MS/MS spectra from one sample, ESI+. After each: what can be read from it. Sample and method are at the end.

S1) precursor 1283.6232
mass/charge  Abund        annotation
145.0493     0.37         C6H9O4+
163.0603     0.65         C6H11O5+
321.0814     0.14         C12H17O10+
325.1141     0.25         C12H21O10+
405.3529     0.19         C30H45+
423.3625     1.00         C30H47O+
424.3671     0.31
441.3722     0.30         C30H49O2+
442.3759     0.12
599.3940     0.17
Identity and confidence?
Composition C60H99O29+; not identified further. Likely class: Prenol lipids. It comes off at 263 s.

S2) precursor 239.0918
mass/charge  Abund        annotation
147.0435     0.59         C9H7O2+ coumaroyl acylium
162.0672     0.41         C10H10O2+•
163.0385     1.00         C9H7O3+ caffeoyl acylium
175.0390     0.31         C10H7O3+
178.0620     0.45         C10H10O3+•
190.0628     0.56         C11H10O3+•
191.0342     0.54         C10H7O4+
193.0856     0.50         C11H13O3+
206.0574     0.36         C11H10O4+•
221.0798     0.42
What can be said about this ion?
C12H14O5, seen as [M+H]+. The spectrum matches 3,4,5-Trimethoxycinnamic acid, C(=O)(O)C=Cc1cc(OC)c(OC)c(OC)c1 (MSI level 2). It comes off at 271 s.

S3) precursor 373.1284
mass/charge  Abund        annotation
123.0440     0.50         C7H7O2+
139.0397     0.19         C7H7O3+
147.0452     0.16
163.0377     0.17
217.0867     0.35         C13H13O3+
233.0802     0.21         C13H13O4+
245.0795     0.30
337.1070     1.00         C20H17O5+
338.1111     0.20
355.1172     0.58         C20H19O6+
Annotation?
Ion C20H21O7+, likely [M+H]+ of C20H20O7; structure open. It comes off at 286 s.

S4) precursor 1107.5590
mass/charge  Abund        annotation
141.0181     0.14         C6H5O4+
163.0599     0.29         C6H11O5+
381.3147     0.25         C27H41O+
421.3474     0.66         C30H45O+
422.3495     0.16
439.3577     1.00         C30H47O2+
440.3611     0.28
457.3692     0.10         C30H49O3+
571.4000     0.12
615.3893     0.10         C36H55O8+
Identity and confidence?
C53H86O24, [M+H]+: CC1(C)CC2C3=CCC4C5(C)CCC(OC6OC(C(=O)O)C(O)C(O)C6OC6OC(CO)C(O)C(O)C6O)C(C)(CO)C5CCC4(C)C3(C)CCC2(C)C(OC2OCC(O)C(OC3OC(CO)C(O)C(O)C3O)C2O)C1O or an isomer (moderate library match). It comes off at 287 s.

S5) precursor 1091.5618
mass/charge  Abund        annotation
141.0179     0.18         C6H5O4+
163.0600     0.25         C6H11O5+
203.1790     0.12         C15H23+
405.3522     0.20         C30H45+
423.3625     1.00         C30H47O+
424.3659     0.30
441.3727     0.20         C30H49O2+
555.4048     0.13
573.4150     0.19
599.3951     0.14
Annotation?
Ion C53H87O23+, likely [M+H]+ of C53H86O23; structure open. It comes off at 295 s.
Ranked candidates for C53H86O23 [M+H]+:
- CC1(C)CC(OC2OCC(O)C(O)C2O)C2(C)CCC3(C)C(=CCC4C5(C)CCC(OC6OC(C(=O)O)C(O)C(O)C6OC6OC(CO)C(O)C(O)C6OC6OC(CO)C(O)C(O)C6O)C(C)(CO)C5CCC43C)C2C1 (in silico): 0.09
- CC1(C)CC2C3=CCC4C5(C)CCC(OC6OC(C(=O)O)C(O)C(O)C6OC6OC(CO)C(O)C(O)C6OC6OC(CO)C(O)C(O)C6O)C(C)(CO)C5CCC4(C)C3(C)CCC2(C)CC1OC1OCC(O)C(O)C1O: 0.08
- not listed: 0.83

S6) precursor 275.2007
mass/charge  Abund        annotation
91.0545      0.27         C7H7+
105.0697     0.83         C8H9+
107.0855     0.23         C8H11+
119.0859     0.65         C9H11+
131.0866     0.31         C10H11+
133.1007     1.00         C10H13+
145.1011     0.30         C11H13+
147.1169     0.36         C11H15+
159.1156     0.15
275.1989     0.48         C18H27O2+ (precursor)
What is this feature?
Composition C18H27O2+; not identified further. It comes off at 300 s.

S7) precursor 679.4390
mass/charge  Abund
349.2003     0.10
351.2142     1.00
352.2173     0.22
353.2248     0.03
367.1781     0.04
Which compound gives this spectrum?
No confident match or formula. It comes off at 304 s.

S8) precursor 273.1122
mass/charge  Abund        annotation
103.0552     0.05         C8H7+
105.0709     0.14         C8H9+
107.0491     0.22         C7H7O+
123.0439     1.00         C7H7O2+
135.0543     0.07
135.0785     0.07
137.0603     0.58         C8H9O2+
138.0642     0.06
149.0601     0.13         C9H9O2+
163.0754     0.36         C10H11O2+
What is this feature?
Composition C16H17O4+; not identified further. It comes off at 308 s.

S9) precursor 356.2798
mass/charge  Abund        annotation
81.0704      0.23         C6H9+
93.0690      0.30         C7H9+
95.0854      0.27         C7H11+
105.0699     0.26         C8H9+
107.0853     0.33         C8H11+
119.0853     0.33         C9H11+
121.1025     0.24
133.1019     0.42         C10H13+
147.1166     0.23         C11H15+
320.2590     1.00         C20H34NO2+
What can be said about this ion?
Ion C20H38NO4+, likely [M+H]+ of C20H37NO4; structure open. It comes off at 321 s.

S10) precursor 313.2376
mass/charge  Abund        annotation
81.0706      0.55         C6H9+
93.0701      0.85         C7H9+
95.0858      0.99         C7H11+
107.0859     1.00         C8H11+
119.0855     0.65         C9H11+
121.1014     0.85         C9H13+
133.1016     0.64         C10H13+
135.1165     0.72         C10H15+
147.1174     0.78         C11H15+
173.1325     0.54
Which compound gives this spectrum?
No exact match. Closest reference: Prostaglandin D1 Alcohol, CCCCCC(O)C=CC1C(=O)CC(O)C1CCCCCCCO ([M+H]+ 341.2686), shifted by -28.0313 (-C2H4). Formula C18H32O4, [M+H]+. The link is tentative. It comes off at 362 s.

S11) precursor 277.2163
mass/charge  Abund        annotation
79.0548      0.52         C6H7+
91.0552      0.38         C7H7+
93.0700      1.00         C7H9+
95.0861      0.41         C7H11+
107.0851     0.85         C8H11+
121.1006     0.77         C9H13+
133.1005     0.49         C10H13+
135.1162     0.69         C10H15+
149.1330     0.54         C11H17+
277.2158     0.81         C18H29O2+ (precursor)
Which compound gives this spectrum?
Composition C18H29O2+; not identified further. It comes off at 364 s.

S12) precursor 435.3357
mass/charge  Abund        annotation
112.0877     0.11         C5H10N3+
115.0857     0.04         C5H11N2O+
116.0707     0.20         C5H10NO2+
130.0976     0.05         C5H12N3O+
158.0928     0.30         C6H12N3O2+
175.1195     0.30         C6H15N4O2+
376.2863     0.11
418.3085     0.09
419.3090     0.05
435.3344     1.00         C24H43N4O3+ (precursor)
Annotation?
Ion C24H43N4O3+, likely [M+H]+ of C24H42N4O3; structure open. It comes off at 382 s.

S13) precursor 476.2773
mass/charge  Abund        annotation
95.0857      0.05         C7H11+
107.0863     0.06         C8H11+
121.1002     0.05
147.1154     0.05
184.0734     0.10         C5H15NO4P+
261.2228     0.05
304.2632     0.20         C20H34NO+
305.2674     0.05
335.2579     1.00         C21H35O3+
336.2628     0.25
Annotation?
Composition C23H43NO7P+; not identified further. It comes off at 390 s.

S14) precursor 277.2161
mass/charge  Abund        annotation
79.0553      0.62
91.0547      0.48         C7H7+
93.0705      1.00         C7H9+
105.0452     0.40
105.0690     0.25         C8H9+
107.0861     0.59         C8H11+
119.0856     0.24         C9H11+
121.1013     0.43         C9H13+
133.1008     0.29         C10H13+
135.1166     0.66         C10H15+
Annotation?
Composition C18H29O2+; not identified further. Likely class: Fatty Acyls. May be an in-source fragment. It comes off at 404 s.

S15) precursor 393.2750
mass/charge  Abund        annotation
87.0561      0.21         C3H7N2O+
88.0396      0.16         C3H6NO2+
93.0698      0.09         C7H9+
95.0858      0.11         C7H11+
116.0352     0.15         C4H6NO3+
121.1007     0.09         C9H13+
133.0606     1.00         C4H9N2O3+
135.1169     0.10         C10H15+
243.2099     0.07         C18H27+
261.2220     0.11         C18H29O+
Best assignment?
Ion C22H37N2O4+, likely [M+H]+ of C22H36N2O4; structure open. It comes off at 413 s.

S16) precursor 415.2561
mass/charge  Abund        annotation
88.0408      0.08
133.0644     0.79         C9H9O+
134.0699     0.12
155.0426     0.55         C4H8N2NaO3+
334.2064     0.11
387.2326     0.21
388.2332     0.09
398.2317     0.19         C22H33NNaO4+
399.2340     0.07
415.2563     1.00         C22H36N2NaO4+ (precursor)
Identity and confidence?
Ion C22H36N2NaO4+, likely [M+Na]+ of C22H36N2O4; structure open. Likely class: Carboxylic acids and derivatives. Another ion of the same compound would help confirm this. It comes off at 413 s.

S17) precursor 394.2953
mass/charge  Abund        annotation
71.0477      0.10
88.0760      0.24         C4H10NO+
107.0847     0.09         C8H11+
109.0987     0.09
116.0709     0.44         C5H10NO2+
121.1014     0.13         C9H13+
134.0474     0.14
134.0810     1.00         C5H12NO3+
135.1180     0.11
261.2220     0.16         C18H29O+
Identity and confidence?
Composition C23H40NO4+; not identified further. It comes off at 428 s.

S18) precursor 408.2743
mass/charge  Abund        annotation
84.0469      0.23
93.0702      0.10         C7H9+
102.0542     0.18         C4H8NO2+
107.0839     0.10
121.1027     0.08
130.0496     1.00         C5H8NO3+
131.0860     0.08         C10H11+
148.0600     0.96         C5H10NO4+
149.1359     0.09
261.2244     0.08
Identity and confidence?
Ion C23H38NO5+, likely [M+H]+ of C23H37NO5; structure open. It comes off at 428 s.

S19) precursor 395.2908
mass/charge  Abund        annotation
81.0706      0.07         C6H9+
87.0554      0.26         C3H7N2O+
88.0401      0.17         C3H6NO2+
95.0858      0.13         C7H11+
109.1015     0.07         C8H13+
116.0338     0.17         C4H6NO3+
121.1014     0.07         C9H13+
123.1167     0.08         C9H15+
133.0608     1.00         C4H9N2O3+
263.2366     0.08         C18H31O+
Best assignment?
Lipid FA 18:2 amide of asparagine (C22H38N2O4, [M+H]+), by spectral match. It comes off at 436 s.

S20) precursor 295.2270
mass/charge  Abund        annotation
79.0551      0.22         C6H7+
91.0552      0.23         C7H7+
93.0704      0.30         C7H9+
95.0852      0.29         C7H11+
151.1116     1.00         C10H15O+
153.1281     0.24         C10H17O+
161.1334     0.21         C12H17+
163.1121     0.37         C11H15O+
179.1436     0.34         C12H19O+
277.2150     0.23
Best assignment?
Composition C18H31O3+; not identified further. It comes off at 437 s.

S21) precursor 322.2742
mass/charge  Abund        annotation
79.0546      0.48         C6H7+
81.0702      0.72         C6H9+
93.0702      1.00         C7H9+
95.0857      0.92         C7H11+
105.0703     0.44         C8H9+
107.0856     0.90         C8H11+
109.1009     0.58         C8H13+
121.1012     0.80         C9H13+
135.1170     0.63         C10H15+
304.2642     0.64         C20H34NO+
What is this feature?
Composition C20H36NO2+; not identified further. It comes off at 439 s.

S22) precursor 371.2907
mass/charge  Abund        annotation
74.0248      0.06
87.0563      0.29         C3H7N2O+
88.0403      0.12         C3H6NO2+
98.0231      0.06         C4H4NO2+
109.1017     0.10         C8H13+
116.0343     0.25         C4H6NO3+
133.0606     1.00         C4H9N2O3+
239.2375     0.16         C16H31O+
256.2630     0.63         C16H34NO+
354.2633     0.10         C20H36NO4+
Which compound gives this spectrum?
C20H38N2O4, [M+H]+, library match (level 2). SMILES C(CCCCCCCCCCCCC)CC(=O)NC(CC(N)=O)C(=O)O The spectrum does not place double bonds or branches. It comes off at 448 s.

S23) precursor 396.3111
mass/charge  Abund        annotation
70.0676      0.09
81.0700      0.10         C6H9+
88.0753      0.26         C4H10NO+
95.0863      0.13         C7H11+
109.1016     0.07         C8H13+
116.0703     0.23         C5H10NO2+
134.0810     1.00         C5H12NO3+
135.0838     0.09
263.2395     0.06
280.2688     0.06
Best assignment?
Composition C23H42NO4+; not identified further. It comes off at 450 s.

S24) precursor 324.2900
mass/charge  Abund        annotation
79.0547      0.21         C6H7+
81.0705      0.63         C6H9+
93.0702      0.27         C7H9+
95.0859      1.00         C7H11+
107.0859     0.24         C8H11+
109.1015     0.49         C8H13+
123.1160     0.21         C9H15+
133.1010     0.30         C10H13+
306.2793     0.97         C20H36NO+
307.2669     0.34
What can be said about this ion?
Composition C20H38NO2+; not identified further. It comes off at 463 s.

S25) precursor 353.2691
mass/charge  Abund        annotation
95.0861      0.43         C7H11+
107.0852     0.39         C8H11+
109.1012     0.29         C8H13+
121.1003     0.39         C9H13+
131.0854     0.32         C10H11+
133.1011     0.27         C10H13+
135.1164     0.54         C10H15+
149.1319     0.33         C11H17+
249.1844     1.00         C16H25O2+
261.2203     0.79
What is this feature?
Lipid MG 18:3 (C21H36O4, [M+H]+); chains and positions are not fixed. It comes off at 467 s.

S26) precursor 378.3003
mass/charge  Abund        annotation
72.0817      0.76         C4H10N+
93.0709      0.21
107.0857     0.24         C8H11+
118.0863     1.00         C5H12NO2+
121.1015     0.25         C9H13+
131.0860     0.14         C10H11+
135.1167     0.23         C10H15+
149.1318     0.17         C11H17+
159.1177     0.16         C12H15+
261.2224     0.23
Annotation?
Composition C23H40NO3+; not identified further. It comes off at 481 s.

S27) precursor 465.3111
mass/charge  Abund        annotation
130.0652     0.04         C9H8N+
132.0813     0.07         C9H10N+
144.0813     0.05         C10H10N+
146.0603     0.21         C9H8NO+
147.0634     0.03
159.0918     0.36         C10H11N2+
160.0949     0.04
188.0704     1.00         C11H10NO2+
189.0744     0.14
205.0973     0.11         C11H13N2O2+
What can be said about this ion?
Composition C29H41N2O3+; not identified further. Likely class: Carboxylic acids and derivatives. It comes off at 482 s.

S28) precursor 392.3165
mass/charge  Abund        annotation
86.0968      0.92         C5H12N+
93.0701      0.09         C7H9+
95.0858      0.09         C7H11+
107.0851     0.08         C8H11+
121.1009     0.12         C9H13+
132.1014     1.00         C6H14NO2+
133.1014     0.13         C10H13+
135.1177     0.19         C10H15+
145.0999     0.09
261.2188     0.18
What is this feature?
Ion C24H42NO3+, likely [M+H]+ of C24H41NO3; structure open. Likely class: Carboxylic acids and derivatives. It comes off at 494 s.

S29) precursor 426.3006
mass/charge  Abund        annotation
103.0545     0.03
107.0837     0.03
120.0807     1.00         C8H10N+
121.0842     0.13
131.0491     0.05         C9H7O+
149.0598     0.04
166.0861     0.40         C9H12NO2+
167.0901     0.05
261.2209     0.03
Best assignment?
Ion C27H40NO3+, likely [M+H]+ of C27H39NO3; structure open. Likely class: Carboxylic acids and derivatives. It comes off at 495 s.

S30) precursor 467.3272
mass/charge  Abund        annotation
130.0653     0.04         C9H8N+
132.0811     0.06         C9H10N+
144.0800     0.05         C10H10N+
146.0601     0.19         C9H8NO+
159.0913     0.30         C10H11N2+
160.0949     0.05
188.0707     1.00         C11H10NO2+
189.0737     0.13
190.0763     0.03
205.0975     0.10         C11H13N2O2+
Which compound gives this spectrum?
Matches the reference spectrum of FA 18:2 amide of tryptophan: C29H42N2O3, ion [M+H]+. It comes off at 502 s.

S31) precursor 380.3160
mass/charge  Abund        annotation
72.0817      0.80         C4H10N+
81.0705      0.13         C6H9+
95.0857      0.24         C7H11+
107.0859     0.08         C8H11+
109.1006     0.18         C8H13+
118.0863     1.00         C5H12NO2+
119.0870     0.10
133.1019     0.09         C10H13+
137.1280     0.07
263.2366     0.12         C18H31O+
Annotation?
Ion C23H42NO3+, likely [M+H]+ of C23H41NO3; structure open. Likely class: Carboxylic acids and derivatives. It comes off at 504 s.

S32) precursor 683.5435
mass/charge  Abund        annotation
350.2579     0.12
350.7601     0.05
353.2670     1.00         C19H38NaO4+
354.2696     0.22
355.2718     0.03
Which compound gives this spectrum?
Composition C38H76NaO8+; not identified further. It comes off at 509 s.

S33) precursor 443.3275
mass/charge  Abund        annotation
130.0675     0.05
144.0797     0.04
146.0606     0.21         C9H8NO+
159.0920     0.29         C10H11N2+
170.0607     0.06         C11H8NO+
188.0708     1.00         C11H10NO2+
189.0731     0.11
205.0963     0.11
339.2252     0.06
357.2361     0.04
Annotation?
[M+H]+ of C16:0 N-Acyl Tryptophan (C27H42N2O3); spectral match. CCCCCCCCCCCCCCCC(=O)NC(Cc1c[nH]c2ccccc12)C(=O)O Branching and double-bond position are not determined by this spectrum. It comes off at 518 s.

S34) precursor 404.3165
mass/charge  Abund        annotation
103.0536     0.05         C8H7+
120.0805     1.00         C8H10N+
121.0842     0.13
131.0491     0.05         C9H7O+
149.0542     0.04
166.0859     0.38         C9H12NO2+
167.0858     0.02         C13H11+
Identity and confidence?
Neutral formula C25H41NO3 ([M+H]+); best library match Phe-C16:0, SMILES CCCCCCCCCCCCCCCC(=O)NC(Cc1ccccc1)C(=O)O. The isomer FA 16:0 amide of phenylalanine fits about as well. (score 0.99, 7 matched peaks). It comes off at 532 s.

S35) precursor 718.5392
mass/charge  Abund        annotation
282.2788     0.20         C18H36NO+
306.2795     1.00         C20H36NO+
307.2828     0.22
308.2935     0.73
309.2990     0.10
313.2729     0.51         C19H37O3+
339.2914     0.10
575.5046     0.19         C37H67O4+
577.5173     0.38         C37H69O4+
578.5200     0.12
What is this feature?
Level 3: PE 34:1 | C39H76NO8P | [M+H]+. It comes off at 544 s.

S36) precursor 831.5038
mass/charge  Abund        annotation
241.1958     0.14         C18H25+
259.2068     0.12         C18H27O+
313.2748     0.34         C19H37O3+
315.2320     0.23         C21H31O2+
571.4719     1.00         C37H63O4+
572.4770     0.38
573.4820     0.13
575.5054     0.20         C37H67O4+
687.6260     0.30
688.6271     0.13
Annotation?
Ion C43H76O13P+, likely [M+H]+ of C43H75O13P; structure open. Likely class: Glycerophospholipids. It comes off at 556 s.

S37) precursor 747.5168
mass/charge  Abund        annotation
239.2348     0.08
263.2352     0.07
308.2942     0.09
313.2754     0.12
337.2757     0.11
575.5038     1.00         C37H67O4+
576.5081     0.45
577.5080     0.07
603.5338     0.27         C39H71O4+
604.5358     0.14
Identity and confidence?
Ion C40H76O10P+, likely [M+H]+ of C40H75O10P; structure open. It comes off at 557 s.

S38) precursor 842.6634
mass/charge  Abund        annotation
184.0733     1.00         C5H15NO4P+
185.0751     0.04
659.5888     0.03
842.6636     0.14         C48H93NO8P+ (precursor)
Identity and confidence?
PC 40:2, C48H92NO8P, [M+H]+; phosphatidylcholine by its class-specific fragments. It comes off at 581 s.

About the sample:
Source given for the study: food metagenome
Mass spectrometer: maXis
Material: pinto beans
Study: GFOP - subsets - Qemistree
